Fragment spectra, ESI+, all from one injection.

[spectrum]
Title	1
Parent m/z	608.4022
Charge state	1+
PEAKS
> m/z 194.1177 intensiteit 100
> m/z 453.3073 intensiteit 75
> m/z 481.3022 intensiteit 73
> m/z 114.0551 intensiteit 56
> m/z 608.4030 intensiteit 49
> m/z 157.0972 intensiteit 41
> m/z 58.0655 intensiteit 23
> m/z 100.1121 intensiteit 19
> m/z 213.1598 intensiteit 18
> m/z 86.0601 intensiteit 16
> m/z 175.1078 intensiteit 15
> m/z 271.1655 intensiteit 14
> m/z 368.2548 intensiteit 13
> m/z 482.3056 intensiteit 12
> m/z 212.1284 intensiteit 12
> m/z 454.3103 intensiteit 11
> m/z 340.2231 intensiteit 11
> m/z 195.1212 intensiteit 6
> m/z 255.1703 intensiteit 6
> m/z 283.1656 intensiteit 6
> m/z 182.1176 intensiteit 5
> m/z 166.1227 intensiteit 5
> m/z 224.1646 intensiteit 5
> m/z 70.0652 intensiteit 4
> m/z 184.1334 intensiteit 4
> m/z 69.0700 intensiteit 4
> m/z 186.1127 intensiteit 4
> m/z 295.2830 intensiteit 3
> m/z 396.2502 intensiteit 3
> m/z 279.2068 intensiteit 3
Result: Composition C31H54N5O7+; not identified further. Likely class: Peptidomimetics. Confidence 1.00. Elutes at 365 s.

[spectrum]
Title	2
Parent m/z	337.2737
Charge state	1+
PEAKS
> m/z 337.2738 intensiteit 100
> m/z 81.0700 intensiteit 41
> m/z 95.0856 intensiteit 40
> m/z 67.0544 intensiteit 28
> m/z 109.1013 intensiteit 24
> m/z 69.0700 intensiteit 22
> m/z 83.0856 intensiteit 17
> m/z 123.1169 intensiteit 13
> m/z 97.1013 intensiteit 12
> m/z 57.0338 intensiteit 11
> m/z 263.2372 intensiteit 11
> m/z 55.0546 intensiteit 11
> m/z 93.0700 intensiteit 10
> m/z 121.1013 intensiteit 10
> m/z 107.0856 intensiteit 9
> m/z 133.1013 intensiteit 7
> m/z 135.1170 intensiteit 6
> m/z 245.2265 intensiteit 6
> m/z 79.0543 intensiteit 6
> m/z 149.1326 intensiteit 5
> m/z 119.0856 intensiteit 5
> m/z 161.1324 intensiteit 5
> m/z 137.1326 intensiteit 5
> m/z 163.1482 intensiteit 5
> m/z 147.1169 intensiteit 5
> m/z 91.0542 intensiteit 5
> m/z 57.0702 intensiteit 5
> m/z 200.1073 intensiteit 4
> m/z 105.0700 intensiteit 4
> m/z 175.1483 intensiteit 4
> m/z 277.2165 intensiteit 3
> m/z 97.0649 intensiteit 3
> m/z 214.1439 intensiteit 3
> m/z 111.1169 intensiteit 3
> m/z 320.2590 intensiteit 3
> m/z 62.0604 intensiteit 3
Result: Fragment formulas: 95.0856 C7H11+, 81.0700 C6H9+, 67.0544 C5H7+. Composition C21H37O3+; not identified further. Confidence 1.00. Elutes at 362 s.

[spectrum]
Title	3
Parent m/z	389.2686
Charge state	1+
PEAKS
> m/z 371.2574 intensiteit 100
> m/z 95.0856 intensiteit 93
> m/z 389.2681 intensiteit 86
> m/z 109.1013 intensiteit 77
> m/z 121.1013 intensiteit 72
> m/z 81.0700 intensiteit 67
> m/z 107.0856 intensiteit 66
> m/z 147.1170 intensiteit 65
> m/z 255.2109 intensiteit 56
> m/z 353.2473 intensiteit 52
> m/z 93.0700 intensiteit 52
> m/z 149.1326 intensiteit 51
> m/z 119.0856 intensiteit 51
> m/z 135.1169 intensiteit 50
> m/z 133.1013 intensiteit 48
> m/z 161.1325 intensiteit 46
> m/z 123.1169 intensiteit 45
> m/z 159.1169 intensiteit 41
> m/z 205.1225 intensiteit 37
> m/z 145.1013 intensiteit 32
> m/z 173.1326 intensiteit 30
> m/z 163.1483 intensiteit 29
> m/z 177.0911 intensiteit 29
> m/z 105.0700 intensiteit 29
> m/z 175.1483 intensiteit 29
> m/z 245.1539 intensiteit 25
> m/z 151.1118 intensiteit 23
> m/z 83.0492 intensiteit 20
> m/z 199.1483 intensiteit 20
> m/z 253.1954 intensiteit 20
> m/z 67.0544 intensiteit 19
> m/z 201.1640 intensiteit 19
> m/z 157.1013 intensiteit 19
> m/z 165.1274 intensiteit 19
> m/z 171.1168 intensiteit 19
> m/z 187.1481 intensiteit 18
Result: Assigned ions: 371.2574 C24H35O3+, 147.1170 C11H15+, 109.1013 C8H13+, 107.0856 C8H11+, 95.0856 C7H11+, 81.0700 C6H9+. Composition C24H37O4+; not identified further. Confidence 1.00. Elutes at 367 s.

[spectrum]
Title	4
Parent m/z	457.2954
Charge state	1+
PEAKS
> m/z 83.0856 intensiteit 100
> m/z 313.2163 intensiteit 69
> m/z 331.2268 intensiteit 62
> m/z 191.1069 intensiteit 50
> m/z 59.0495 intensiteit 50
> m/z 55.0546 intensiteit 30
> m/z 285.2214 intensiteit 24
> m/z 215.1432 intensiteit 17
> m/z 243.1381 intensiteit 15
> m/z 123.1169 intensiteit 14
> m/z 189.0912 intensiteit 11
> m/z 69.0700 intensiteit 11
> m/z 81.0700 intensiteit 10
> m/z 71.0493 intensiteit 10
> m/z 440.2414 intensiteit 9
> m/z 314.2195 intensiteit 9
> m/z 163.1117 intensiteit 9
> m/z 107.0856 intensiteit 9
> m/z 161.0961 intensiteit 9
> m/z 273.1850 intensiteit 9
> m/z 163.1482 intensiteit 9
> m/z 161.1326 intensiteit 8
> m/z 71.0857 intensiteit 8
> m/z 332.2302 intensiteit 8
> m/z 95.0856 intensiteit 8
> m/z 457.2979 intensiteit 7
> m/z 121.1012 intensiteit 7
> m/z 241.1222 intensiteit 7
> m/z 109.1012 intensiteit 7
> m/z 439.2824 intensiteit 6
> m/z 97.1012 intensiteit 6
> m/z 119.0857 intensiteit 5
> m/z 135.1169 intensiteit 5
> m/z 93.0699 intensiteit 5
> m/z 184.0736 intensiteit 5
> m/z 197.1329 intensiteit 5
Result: Composition C28H41O5+; not identified further. Likely class: Prenol lipids. Confidence 0.97. Elutes at 368 s.

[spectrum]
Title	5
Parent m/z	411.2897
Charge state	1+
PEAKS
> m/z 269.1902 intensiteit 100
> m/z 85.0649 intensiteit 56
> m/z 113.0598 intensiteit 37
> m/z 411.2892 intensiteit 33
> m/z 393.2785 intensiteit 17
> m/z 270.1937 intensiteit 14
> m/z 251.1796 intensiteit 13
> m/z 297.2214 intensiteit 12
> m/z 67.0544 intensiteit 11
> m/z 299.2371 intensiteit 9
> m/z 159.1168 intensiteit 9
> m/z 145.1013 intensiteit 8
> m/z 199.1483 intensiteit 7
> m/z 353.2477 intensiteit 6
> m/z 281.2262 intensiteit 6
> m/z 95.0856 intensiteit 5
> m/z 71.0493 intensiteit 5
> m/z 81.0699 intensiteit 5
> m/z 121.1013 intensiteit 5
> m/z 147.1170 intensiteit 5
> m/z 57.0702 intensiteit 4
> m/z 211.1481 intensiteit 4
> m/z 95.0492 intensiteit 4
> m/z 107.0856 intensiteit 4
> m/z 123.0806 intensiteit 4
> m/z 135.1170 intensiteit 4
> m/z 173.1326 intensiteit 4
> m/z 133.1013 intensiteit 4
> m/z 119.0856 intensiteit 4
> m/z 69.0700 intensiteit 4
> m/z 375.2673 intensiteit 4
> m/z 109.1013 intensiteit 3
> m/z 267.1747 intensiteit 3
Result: Composition C27H39O3+; not identified further. Likely class: Steroids and steroid derivatives. Confidence 1.00. Elutes at 367 s.

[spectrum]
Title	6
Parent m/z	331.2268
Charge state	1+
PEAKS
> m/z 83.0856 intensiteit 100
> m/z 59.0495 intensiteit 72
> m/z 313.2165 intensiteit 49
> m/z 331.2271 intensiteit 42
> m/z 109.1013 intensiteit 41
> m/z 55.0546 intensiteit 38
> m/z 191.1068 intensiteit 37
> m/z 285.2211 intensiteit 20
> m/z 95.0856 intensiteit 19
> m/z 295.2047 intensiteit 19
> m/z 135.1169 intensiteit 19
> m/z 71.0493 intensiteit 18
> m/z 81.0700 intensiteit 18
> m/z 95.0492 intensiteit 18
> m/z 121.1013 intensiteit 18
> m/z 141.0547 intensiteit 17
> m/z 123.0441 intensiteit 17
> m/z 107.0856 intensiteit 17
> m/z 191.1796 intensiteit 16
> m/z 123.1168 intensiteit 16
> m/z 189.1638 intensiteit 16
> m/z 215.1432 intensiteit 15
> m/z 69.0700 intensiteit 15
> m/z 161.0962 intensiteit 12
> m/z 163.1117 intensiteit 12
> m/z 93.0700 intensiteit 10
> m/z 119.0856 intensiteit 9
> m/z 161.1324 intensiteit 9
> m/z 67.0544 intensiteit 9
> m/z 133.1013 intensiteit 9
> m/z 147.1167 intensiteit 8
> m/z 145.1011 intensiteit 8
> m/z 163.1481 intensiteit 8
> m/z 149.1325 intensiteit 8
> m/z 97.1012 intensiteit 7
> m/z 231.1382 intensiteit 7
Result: Composition C21H31O3+; not identified further. Confidence 1.00. Elutes at 368 s.

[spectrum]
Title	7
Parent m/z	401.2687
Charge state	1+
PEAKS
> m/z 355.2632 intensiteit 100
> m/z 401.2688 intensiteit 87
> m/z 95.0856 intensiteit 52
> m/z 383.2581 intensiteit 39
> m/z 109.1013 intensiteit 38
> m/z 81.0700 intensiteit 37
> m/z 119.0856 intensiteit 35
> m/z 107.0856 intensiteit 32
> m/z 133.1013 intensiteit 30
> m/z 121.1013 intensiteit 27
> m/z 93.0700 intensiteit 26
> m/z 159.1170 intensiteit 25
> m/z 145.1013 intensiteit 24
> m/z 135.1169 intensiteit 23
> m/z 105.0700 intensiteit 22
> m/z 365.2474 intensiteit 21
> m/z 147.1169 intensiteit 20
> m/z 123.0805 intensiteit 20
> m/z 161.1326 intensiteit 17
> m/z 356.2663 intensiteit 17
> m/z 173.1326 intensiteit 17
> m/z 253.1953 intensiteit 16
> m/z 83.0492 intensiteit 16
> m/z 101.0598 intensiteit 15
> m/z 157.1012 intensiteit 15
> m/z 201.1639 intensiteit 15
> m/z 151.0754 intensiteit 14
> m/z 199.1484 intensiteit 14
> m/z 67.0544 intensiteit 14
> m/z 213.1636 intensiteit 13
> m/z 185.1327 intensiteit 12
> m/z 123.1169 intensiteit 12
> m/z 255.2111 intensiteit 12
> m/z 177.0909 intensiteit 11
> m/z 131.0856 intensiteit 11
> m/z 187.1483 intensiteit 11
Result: Level 3: related to the [M+H-2H2O]+ ion of Muricholic acid, CC(CCC(=O)O)C1CCC2C3C(O)C(O)C4CC(O)CCC4(C)C3CCC12C, with +CO (+27.9949 Da). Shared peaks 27, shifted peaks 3. That gives C25H37O4+. The link is tentative. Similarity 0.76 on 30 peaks. Elutes at 368 s.

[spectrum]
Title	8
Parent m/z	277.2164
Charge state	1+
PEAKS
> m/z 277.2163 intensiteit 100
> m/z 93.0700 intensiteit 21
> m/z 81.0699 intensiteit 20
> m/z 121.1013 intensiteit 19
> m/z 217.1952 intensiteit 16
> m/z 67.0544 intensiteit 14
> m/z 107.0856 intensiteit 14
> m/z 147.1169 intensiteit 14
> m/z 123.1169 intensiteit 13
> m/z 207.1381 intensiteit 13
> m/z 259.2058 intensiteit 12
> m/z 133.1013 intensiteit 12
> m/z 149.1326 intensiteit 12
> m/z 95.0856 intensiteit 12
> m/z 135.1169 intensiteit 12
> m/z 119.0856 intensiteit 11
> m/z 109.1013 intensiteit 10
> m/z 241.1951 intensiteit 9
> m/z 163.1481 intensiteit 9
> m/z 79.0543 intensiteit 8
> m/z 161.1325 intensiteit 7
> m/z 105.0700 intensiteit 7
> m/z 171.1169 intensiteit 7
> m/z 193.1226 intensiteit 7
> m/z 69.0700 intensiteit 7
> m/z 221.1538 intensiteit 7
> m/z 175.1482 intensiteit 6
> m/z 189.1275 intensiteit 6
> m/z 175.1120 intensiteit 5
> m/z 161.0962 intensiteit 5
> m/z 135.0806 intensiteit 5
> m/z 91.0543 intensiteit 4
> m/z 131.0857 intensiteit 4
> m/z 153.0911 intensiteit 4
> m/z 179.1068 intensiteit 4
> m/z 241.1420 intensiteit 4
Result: Composition C18H29O2+; not identified further. Likely class: Fatty Acyls. Confidence 1.00. Elutes at 364 s.

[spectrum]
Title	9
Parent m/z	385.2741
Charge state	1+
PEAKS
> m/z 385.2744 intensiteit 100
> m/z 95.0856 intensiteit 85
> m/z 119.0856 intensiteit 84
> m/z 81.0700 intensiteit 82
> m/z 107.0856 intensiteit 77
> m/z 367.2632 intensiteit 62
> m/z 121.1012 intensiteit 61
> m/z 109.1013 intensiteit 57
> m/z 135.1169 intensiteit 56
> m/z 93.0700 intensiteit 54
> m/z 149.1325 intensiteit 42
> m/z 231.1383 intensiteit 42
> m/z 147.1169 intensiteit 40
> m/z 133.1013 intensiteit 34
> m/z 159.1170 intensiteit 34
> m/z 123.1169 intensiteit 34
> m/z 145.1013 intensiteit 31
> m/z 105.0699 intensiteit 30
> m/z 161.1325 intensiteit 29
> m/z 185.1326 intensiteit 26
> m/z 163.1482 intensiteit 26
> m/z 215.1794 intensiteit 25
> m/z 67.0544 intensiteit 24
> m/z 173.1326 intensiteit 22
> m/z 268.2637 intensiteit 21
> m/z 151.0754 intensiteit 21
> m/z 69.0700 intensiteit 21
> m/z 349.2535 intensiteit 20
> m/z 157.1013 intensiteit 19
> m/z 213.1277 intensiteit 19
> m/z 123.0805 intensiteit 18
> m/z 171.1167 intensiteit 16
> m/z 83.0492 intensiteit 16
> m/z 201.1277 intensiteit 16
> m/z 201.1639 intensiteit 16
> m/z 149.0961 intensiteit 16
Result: Neutral formula C25H38O4 ([M+H-H2O]+); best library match terpestacin, SMILES CC(CO)C1=C(O)C(=O)C2(C)CC=C(C)CCC=C(C)CCC(O)C(C)=CCC12. (Organic oxygen compounds > Organooxygen compounds). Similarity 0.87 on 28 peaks. Elutes at 364 s.

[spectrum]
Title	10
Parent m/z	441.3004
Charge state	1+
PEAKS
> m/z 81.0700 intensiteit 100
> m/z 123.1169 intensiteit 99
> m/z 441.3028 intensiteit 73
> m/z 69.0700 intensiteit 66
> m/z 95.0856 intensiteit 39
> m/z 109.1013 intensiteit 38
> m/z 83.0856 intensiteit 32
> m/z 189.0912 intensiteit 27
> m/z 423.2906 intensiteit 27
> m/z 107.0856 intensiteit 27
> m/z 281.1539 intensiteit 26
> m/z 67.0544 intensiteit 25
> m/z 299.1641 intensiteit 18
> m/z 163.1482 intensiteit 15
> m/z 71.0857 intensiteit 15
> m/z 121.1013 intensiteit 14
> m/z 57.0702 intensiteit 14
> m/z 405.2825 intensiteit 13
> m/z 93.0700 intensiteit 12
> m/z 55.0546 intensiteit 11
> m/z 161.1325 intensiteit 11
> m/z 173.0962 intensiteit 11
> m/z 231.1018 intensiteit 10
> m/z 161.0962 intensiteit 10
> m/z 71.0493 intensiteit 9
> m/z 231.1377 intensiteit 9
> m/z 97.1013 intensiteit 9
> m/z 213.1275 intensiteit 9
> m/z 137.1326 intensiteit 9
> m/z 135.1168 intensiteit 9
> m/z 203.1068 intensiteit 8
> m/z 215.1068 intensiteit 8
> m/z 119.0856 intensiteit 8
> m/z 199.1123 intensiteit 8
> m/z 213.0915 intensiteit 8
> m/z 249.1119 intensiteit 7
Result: Assigned ions: 109.1013 C8H13+, 95.0856 C7H11+, 81.0700 C6H9+, 69.0700 C5H9+. Composition C28H41O4+; not identified further. Confidence 0.99. Elutes at 364 s.

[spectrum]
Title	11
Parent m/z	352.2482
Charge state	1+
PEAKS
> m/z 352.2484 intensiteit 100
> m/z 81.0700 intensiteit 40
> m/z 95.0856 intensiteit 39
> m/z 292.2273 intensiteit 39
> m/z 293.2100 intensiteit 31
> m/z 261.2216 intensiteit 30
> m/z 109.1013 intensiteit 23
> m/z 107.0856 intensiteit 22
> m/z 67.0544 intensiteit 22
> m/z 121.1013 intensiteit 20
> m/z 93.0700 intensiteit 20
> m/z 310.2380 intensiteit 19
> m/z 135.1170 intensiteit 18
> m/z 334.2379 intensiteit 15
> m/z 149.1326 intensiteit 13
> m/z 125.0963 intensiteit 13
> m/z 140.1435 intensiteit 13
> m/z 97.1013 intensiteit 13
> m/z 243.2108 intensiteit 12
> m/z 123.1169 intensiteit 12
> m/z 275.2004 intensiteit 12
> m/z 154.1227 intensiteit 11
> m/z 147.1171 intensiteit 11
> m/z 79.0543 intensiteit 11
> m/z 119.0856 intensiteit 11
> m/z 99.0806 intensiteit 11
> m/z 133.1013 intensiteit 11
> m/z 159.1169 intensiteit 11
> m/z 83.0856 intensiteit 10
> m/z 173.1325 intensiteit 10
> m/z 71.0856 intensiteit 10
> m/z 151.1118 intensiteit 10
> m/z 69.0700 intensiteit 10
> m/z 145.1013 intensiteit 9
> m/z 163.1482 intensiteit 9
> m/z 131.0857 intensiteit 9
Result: Fragments: 292.2273 C18H30NO2+, 95.0856 C7H11+, 81.0700 C6H9+. Composition C20H34NO4+; not identified further. Confidence 1.00. Elutes at 365 s.

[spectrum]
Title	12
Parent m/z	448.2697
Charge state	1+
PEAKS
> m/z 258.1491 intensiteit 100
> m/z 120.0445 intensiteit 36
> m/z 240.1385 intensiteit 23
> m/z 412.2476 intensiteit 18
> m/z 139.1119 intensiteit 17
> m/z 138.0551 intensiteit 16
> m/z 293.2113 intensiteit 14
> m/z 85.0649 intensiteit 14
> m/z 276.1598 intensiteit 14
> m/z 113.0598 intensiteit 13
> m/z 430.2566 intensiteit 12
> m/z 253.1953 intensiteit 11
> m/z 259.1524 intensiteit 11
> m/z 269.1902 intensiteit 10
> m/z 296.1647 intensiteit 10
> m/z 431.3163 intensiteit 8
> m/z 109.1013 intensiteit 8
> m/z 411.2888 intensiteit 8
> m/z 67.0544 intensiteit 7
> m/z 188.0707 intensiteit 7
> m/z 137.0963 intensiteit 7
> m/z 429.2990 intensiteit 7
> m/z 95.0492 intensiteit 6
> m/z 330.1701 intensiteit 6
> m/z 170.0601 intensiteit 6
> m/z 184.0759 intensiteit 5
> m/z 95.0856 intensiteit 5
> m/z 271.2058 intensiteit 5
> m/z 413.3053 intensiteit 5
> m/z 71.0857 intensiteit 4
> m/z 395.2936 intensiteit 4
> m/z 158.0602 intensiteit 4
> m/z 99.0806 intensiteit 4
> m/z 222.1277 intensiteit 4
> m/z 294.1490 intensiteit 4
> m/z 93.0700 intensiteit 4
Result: Composition C25H38NO6+; not identified further. Confidence 0.97. Elutes at 363 s.

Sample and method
Source: Alternaria
MS platform: Q Exactive
Study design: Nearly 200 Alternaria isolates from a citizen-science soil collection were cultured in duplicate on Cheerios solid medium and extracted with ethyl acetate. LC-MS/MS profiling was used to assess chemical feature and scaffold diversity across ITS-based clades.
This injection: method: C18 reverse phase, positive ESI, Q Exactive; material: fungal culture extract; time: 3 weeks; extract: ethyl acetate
Title: Chemical and Genetic Fungal Diversity
Tags: LCMS, ALTERNARIA
